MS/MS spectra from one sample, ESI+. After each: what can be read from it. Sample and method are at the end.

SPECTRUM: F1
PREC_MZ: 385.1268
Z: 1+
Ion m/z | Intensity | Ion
81.9092 | 39 | 
88.0219 | 321 | C3H6NS+
134.0268 | 775 | C4H8NO2S+
136.0616 | 999 | 
180.9107 | 39 | 
Interpretation: S-adenosylhomocysteine, Nc1ncnc2c1ncn2C1OC(CSCCC(N)C(=O)O)C(O)C1O; C14H20N6O5S, [M+H]+. No standard was run. Class: 5'-deoxyribonucleosides. Estimated probability 0.91. tR 6.3 min. CE 40.
Structure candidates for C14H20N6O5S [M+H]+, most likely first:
S-adenosylhomocysteine, Nc1ncnc2c1ncn2C1OC(CSCCC(N)C(=O)O)C(O)C1O: 91%
none of these: 9%

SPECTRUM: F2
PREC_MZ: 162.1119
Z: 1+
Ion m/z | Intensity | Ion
58.0656 | 5 | 
60.0814 | 79 | C3H10N+
85.0288 | 30 | C4H5O2+
102.0915 | 48 | C5H12NO+
103.0391 | 178 | C4H7O3+
162.1121 | 999 | precursor
Interpretation: Ion formula C7H16NO3+; adduct and structure open. Estimated probability 1.00. tR 6.4 min. CE 35.

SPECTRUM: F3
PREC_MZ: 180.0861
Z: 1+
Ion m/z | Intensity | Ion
60.0451 | 107 | C2H6NO+
76.0398 | 284 | C2H6NO2+
85.0286 | 158 | C4H5O2+
88.0397 | 999 | C3H6NO2+
114.0550 | 164 | C5H8NO2+
127.0386 | 178 | C6H7O3+
134.0808 | 237 | C5H12NO3+
145.0498 | 83 | C6H9O4+
162.0761 | 103 | C6H12NO4+
180.0864 | 268 | precursor
Interpretation: C6H14NO5+; most likely C6H13NO5 as [M+H]+. No structure assigned. Estimated probability 0.99. tR 6.5 min. CE 35.
Structure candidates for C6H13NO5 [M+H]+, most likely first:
2-(2,3,4-trihydroxybutylamino)acetic acid, O=C(O)CNCC(O)C(O)CO: 42%
Tricine, O=C(O)CNC(CO)(CO)CO: 22%
2-amino-3-(2,3-dihydroxypropoxy)propanoic acid, NC(COCC(O)CO)C(=O)O: 5%
none of these: 31%

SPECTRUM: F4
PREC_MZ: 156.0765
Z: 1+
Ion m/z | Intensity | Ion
95.0609 | 87 | C5H7N2+
110.0714 | 999 | C5H8N3+ histidine immonium
156.0764 | 295 | precursor
Interpretation: histidine, NC(Cc1c[nH]cn1)C(=O)O; C6H9N3O2, [M+H]+. No standard was run. Estimated probability 0.95. tR 6.5 min. CE 35.
Structure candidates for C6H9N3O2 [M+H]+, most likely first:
histidine, NC(Cc1c[nH]cn1)C(=O)O: 95%
none of these: 5%

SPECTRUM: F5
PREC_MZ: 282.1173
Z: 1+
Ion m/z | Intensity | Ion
104.0708 | 396 | C4H10NO2+
120.0657 | 281 | C4H10NO3+
122.0812 | 999 | C4H12NO3+
128.0707 | 257 | C6H10NO2+
146.0811 | 816 | C6H12NO3+
164.0919 | 195 | C6H14NO4+
188.0920 | 247 | C8H14NO4+
230.1016 | 279 | 
248.1127 | 899 | 
266.1228 | 428 | 
Interpretation: Ion formula C10H20NO8+; adduct and structure open. Estimated probability 0.96. tR 6.7 min. CE 35.

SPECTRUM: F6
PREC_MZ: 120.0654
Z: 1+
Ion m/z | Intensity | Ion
56.0502 | 141 | C3H6N+
74.0606 | 999 | C3H8NO+
84.0448 | 64 | C4H6NO+
102.0551 | 356 | C4H8NO2+
120.0655 | 120 | precursor
Interpretation: Ion formula C4H10NO3+; adduct and structure open. Class: Carboxylic acids and derivatives. Estimated probability 1.00. tR 6.7 min. CE 35.

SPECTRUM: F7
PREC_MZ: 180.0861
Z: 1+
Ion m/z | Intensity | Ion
60.0450 | 208 | C2H6NO+
85.0287 | 999 | C4H5O2+
88.0398 | 565 | C3H6NO2+
97.0285 | 261 | C5H5O2+
127.0388 | 375 | C6H7O3+
144.0656 | 439 | C6H10NO3+
145.0493 | 260 | C6H9O4+
162.0762 | 379 | C6H12NO4+
163.0855 | 229 | 
180.0871 | 290 | precursor
Interpretation: C6H14NO5+; most likely C6H13NO5 as [M+H]+. No structure assigned. Estimated probability 0.80. tR 6.8 min. CE 35.
Structure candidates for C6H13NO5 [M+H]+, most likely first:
2-amino-6-(hydroxymethyl)oxane-3,4,5-triol, NC1OC(CO)C(O)C(O)C1O: 28%
3-amino-3-deoxy-glucopyranose, NC1C(O)C(O)OC(CO)C1O: 7%
2-amino-5-[(1R)-1,2-dihydroxyethyl]oxolane-3,4-diol, NC1OC(C(O)CO)C(O)C1O: 7%
2-amino-2,5-bis(hydroxymethyl)oxolane-3,4-diol, NC1(CO)OC(CO)C(O)C1O: 4%
Glucosamine, NC1C(O)OC(CO)C(O)C1O: 4%
none of these: 50%

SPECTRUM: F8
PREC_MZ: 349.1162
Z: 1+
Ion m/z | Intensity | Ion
76.0221 | 82 | C2H6NS+
84.0448 | 271 | C4H6NO+
130.0497 | 433 | C5H8NO3+
142.0319 | 695 | C6H8NOS+
162.0216 | 104 | C5H8NO3S+
170.0266 | 473 | C7H8NO2S+
171.0760 | 999 | C7H11N2O3+
199.0539 | 83 | C8H11N2O2S+
227.0479 | 119 | C9H11N2O3S+
245.0588 | 201 | C9H13N2O4S+
Interpretation: C12H21N4O6S+; most likely C12H20N4O6S as [M+H]+. No structure assigned. Estimated probability 0.96. tR 6.8 min. CE 35.

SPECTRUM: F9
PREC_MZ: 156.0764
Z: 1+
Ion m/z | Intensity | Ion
83.0611 | 30 | 
95.0606 | 66 | C5H7N2+
110.0714 | 999 | C5H8N3+ histidine immonium
156.0766 | 242 | precursor
Interpretation: histidine, NC(Cc1c[nH]cn1)C(=O)O; C6H9N3O2, [M+H]+. No standard was run. Class: Carboxylic acids and derivatives. Estimated probability 0.90. tR 6.9 min. CE 35.
Structure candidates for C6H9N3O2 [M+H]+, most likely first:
histidine, NC(Cc1c[nH]cn1)C(=O)O: 90%
none of these: 10%

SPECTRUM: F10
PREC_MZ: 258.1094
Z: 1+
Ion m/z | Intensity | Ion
86.0968 | 63 | C5H12N+
104.1072 | 999 | C5H14NO+
124.9997 | 127 | C2H6O4P+
184.0730 | 140 | C5H15NO4P+
258.1095 | 68 | precursor
Interpretation: Neutral formula C8H20NO6P ([M+H]+); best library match Glycero-3-phosphocholine, SMILES C[N+](C)(C)CCOP(=O)([O-])OCC(O)CO. Regioisomers cannot be ruled out by MS2. Compound class: Glycerophospholipids. tR 6.9 min. CE 35.

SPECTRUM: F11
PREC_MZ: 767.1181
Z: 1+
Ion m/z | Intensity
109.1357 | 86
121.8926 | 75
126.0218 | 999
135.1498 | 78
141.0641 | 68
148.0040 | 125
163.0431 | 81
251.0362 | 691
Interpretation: Unassigned. tR 7.0 min. CE 40.

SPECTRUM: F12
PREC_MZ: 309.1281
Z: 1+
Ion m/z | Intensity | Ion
84.0448 | 126 | C4H6NO+
97.0286 | 294 | C5H5O2+
126.0550 | 153 | C6H8NO2+
130.0497 | 999 | C5H8NO3+
147.0762 | 386 | C5H11N2O3+
172.0603 | 177 | C7H10NO4+
208.0599 | 677 | C10H10NO4+
225.0865 | 358 | C10H13N2O4+
238.0705 | 172 | C11H12NO5+
273.1075 | 202 | C11H17N2O6+
Interpretation: C11H21N2O8+; most likely C11H20N2O8 as [M+H]+. No structure assigned. Class: Carboxylic acids and derivatives. Estimated probability 0.97. tR 7.1 min. CE 35.
Structure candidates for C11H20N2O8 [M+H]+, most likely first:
NC(=O)CCC(NCC(=O)C(O)C(O)C(O)CO)C(=O)O: 45%
NC(=O)CCC(NC(C=O)C(O)C(O)C(O)CO)C(=O)O (in silico): 3%
none of these: 52%

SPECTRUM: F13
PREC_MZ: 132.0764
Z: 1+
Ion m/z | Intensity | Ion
68.0501 | 45 | 
86.0604 | 280 | 
90.0553 | 999 | C3H8NO2+
114.0662 | 32 | C4H8N3O+
132.0767 | 958 | precursor
Interpretation: C4H9N3O2, seen as [M+H]+. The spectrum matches Creatine, CN(CC(=O)O)C(=N)N (MSI level 2). Compound class: Carboxylic acids and derivatives. tR 7.1 min. CE 35.

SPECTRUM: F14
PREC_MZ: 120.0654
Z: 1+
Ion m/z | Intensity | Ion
56.0502 | 197 | C3H6N+
74.0606 | 999 | C3H8NO+
84.0448 | 47 | C4H6NO+
102.0552 | 358 | C4H8NO2+
120.0656 | 122 | precursor
Interpretation: C4H10NO3+; most likely C4H9NO3 as [M+H]+. No structure assigned. Class: Carboxylic acids and derivatives. Estimated probability 1.00. tR 7.1 min. CE 35.
Structure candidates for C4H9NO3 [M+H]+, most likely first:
threonine, CC(O)C(N)C(=O)O: 16%
none of these: 84%

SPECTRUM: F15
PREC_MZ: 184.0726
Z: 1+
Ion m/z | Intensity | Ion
86.0969 | 293 | C5H12N+
125.0007 | 174 | C2H6O4P+
173.9293 | 43 | 
184.0734 | 999 | precursor
Interpretation: Ion formula C5H15NO4P+; adduct and structure open. Class: Organic phosphoric acids and derivatives. Estimated probability 0.96. tR 7.2 min. CE 35.

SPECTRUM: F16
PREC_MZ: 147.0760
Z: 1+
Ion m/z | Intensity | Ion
84.0448 | 761 | C4H6NO+
101.0712 | 73 | C4H9N2O+
130.0497 | 999 | C5H8NO3+
147.0761 | 78 | precursor
Interpretation: [M+H]+ of Glutamine (C5H10N2O3); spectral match. C(CC(N)C(=O)O)C(=N)O. Compound class: Organic acids and derivatives > Carboxylic acids and derivatives. tR 7.2 min. CE 35.

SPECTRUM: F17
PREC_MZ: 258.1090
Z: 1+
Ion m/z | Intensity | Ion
86.0967 | 64 | C5H12N+
104.1071 | 999 | C5H14NO+
124.9997 | 137 | C2H6O4P+
184.0729 | 154 | C5H15NO4P+
258.1093 | 65 | precursor
Interpretation: Neutral formula C8H20NO6P ([M+H]+); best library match Glycero-3-phosphocholine, SMILES C[N+](C)(C)CCOP(=O)([O-])OCC(O)CO. tR 7.3 min. CE 35.

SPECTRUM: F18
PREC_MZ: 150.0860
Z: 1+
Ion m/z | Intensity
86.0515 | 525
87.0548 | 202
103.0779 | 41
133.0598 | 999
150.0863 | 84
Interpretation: Not annotated. tR 7.4 min. CE 35.

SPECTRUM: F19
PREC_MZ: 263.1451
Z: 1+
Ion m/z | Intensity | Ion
90.0553 | 101 | C3H8NO2+
132.0766 | 999 | C4H10N3O2+
Interpretation: Ion formula C8H19N6O4+; adduct and structure open. Class: Carboxylic acids and derivatives. Estimated probability 1.00. tR 7.4 min. CE 35.

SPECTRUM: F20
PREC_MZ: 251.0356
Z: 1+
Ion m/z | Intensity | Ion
108.0116 | 56 | C2H6NO2S+
126.0219 | 999 | C2H8NO3S+
Interpretation: Ion formula C4H15N2O6S2+; adduct and structure open. Estimated probability 0.94. tR 7.4 min. CE 35.

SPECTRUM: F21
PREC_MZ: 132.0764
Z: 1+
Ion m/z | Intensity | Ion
90.0553 | 999 | C3H8NO2+
132.0766 | 961 | precursor
Interpretation: Ion formula C4H10N3O2+; adduct and structure open. Class: Carboxylic acids and derivatives. Estimated probability 1.00. tR 7.5 min. CE 35.

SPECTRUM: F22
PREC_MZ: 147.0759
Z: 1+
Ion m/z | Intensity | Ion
84.0448 | 730 | C4H6NO+
101.0712 | 70 | C4H9N2O+
130.0497 | 999 | C5H8NO3+
147.0762 | 78 | precursor
Interpretation: Glutamine, C5H10N2O3, [M+H]+, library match (level 2). SMILES N=C(O)CCC(N)C(=O)O. Class: Organic acids and derivatives > Carboxylic acids and derivatives. tR 7.5 min. CE 35.

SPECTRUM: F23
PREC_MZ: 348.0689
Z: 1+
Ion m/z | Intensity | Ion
97.0287 | 58 | C5H5O2+
136.0615 | 999 | 
Interpretation: C10H15N5O7P+; most likely C10H14N5O7P as [M+H]+. No structure assigned. Estimated probability 0.77. tR 7.6 min. CE 35.
Structure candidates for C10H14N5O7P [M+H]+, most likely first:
adenosine 5'-monophosphate, Nc1ncnc2c1ncn2C1OC(COP(=O)(O)O)C(O)C1O: 44%
2'-Adenylic acid, Nc1ncnc2c1ncn2C1OC(CO)C(O)C1OP(=O)(O)O: 8%
none of these: 48%

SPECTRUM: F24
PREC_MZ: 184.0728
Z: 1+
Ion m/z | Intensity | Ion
60.0814 | 51 | C3H10N+
86.0968 | 352 | C5H12N+
98.9846 | 13 | 
104.1071 | 11 | 
124.9997 | 298 | C2H6O4P+
184.0730 | 999 | precursor
Interpretation: Ion formula C5H15NO4P+; adduct and structure open. Estimated probability 1.00. tR 7.6 min. CE 35.

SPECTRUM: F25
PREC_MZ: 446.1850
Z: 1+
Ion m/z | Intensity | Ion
85.0288 | 159 | C4H5O2+
91.0393 | 182 | C3H7O3+
104.0708 | 219 | C4H10NO2+
146.0809 | 999 | C6H12NO3+
170.0809 | 165 | C8H12NO3+
188.0914 | 323 | C8H14NO4+
200.0913 | 209 | C9H14NO4+
230.1018 | 419 | C10H16NO5+
248.1124 | 750 | C10H18NO6+
266.1228 | 957 | C10H20NO7+
Interpretation: Ion formula C16H32NO13+; adduct and structure open. Estimated probability 1.00. tR 7.6 min. CE 35.

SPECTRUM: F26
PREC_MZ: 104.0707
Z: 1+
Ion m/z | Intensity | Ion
57.0342 | 69 | C3H5O+
58.0660 | 44 | C3H8N+
69.0341 | 204 | C4H5O+
86.0605 | 636 | C4H8NO+
87.0445 | 999 | C4H7O2+
104.0708 | 421 | precursor
Interpretation: Ion formula C4H10NO2+; adduct and structure open. Estimated probability 1.00. tR 7.7 min. CE 35.

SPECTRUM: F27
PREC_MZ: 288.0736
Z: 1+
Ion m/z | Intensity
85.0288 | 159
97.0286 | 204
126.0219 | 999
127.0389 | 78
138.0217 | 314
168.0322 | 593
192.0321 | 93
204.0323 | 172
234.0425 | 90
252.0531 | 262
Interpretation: Unassigned. tR 7.7 min. CE 35.

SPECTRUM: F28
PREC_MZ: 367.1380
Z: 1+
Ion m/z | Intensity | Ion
86.0967 | 39 | 
104.1072 | 169 | C5H14NO+
184.0730 | 999 | C5H15NO4P+
212.0946 | 43 | 
Interpretation: Ion formula C10H29N2O8P2+; adduct and structure open. Another ion of the same compound would help confirm this. Estimated probability 0.98. tR 7.7 min. CE 35.

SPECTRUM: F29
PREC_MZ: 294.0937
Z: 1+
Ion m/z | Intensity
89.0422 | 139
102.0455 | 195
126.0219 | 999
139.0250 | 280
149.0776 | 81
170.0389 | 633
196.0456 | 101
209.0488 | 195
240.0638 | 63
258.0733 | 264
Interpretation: Not annotated. tR 7.8 min. CE 35.

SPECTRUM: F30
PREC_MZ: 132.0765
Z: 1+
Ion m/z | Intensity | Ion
85.0480 | 63 | 
86.0515 | 111 | 
90.0553 | 951 | C3H8NO2+
114.0664 | 36 | C4H8N3O+
132.0766 | 999 | precursor
Interpretation: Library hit: Creatine; C4H9N3O2; [M+H]+; CN(CC(=O)O)C(=N)N. Compound class: Carboxylic acids and derivatives. tR 7.8 min. CE 35.

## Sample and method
Organism: Mus musculus
Mass spectrometer: Thermo Q Exactive Orbitrap
Genotype: Akita diabetic dam
Health: diabetic pregnancy (hyperglycemic)
Material: fetal heart
Treatment: 13C-glucose infusion of dam for 3 hours
Time: embryonic day 12
Sample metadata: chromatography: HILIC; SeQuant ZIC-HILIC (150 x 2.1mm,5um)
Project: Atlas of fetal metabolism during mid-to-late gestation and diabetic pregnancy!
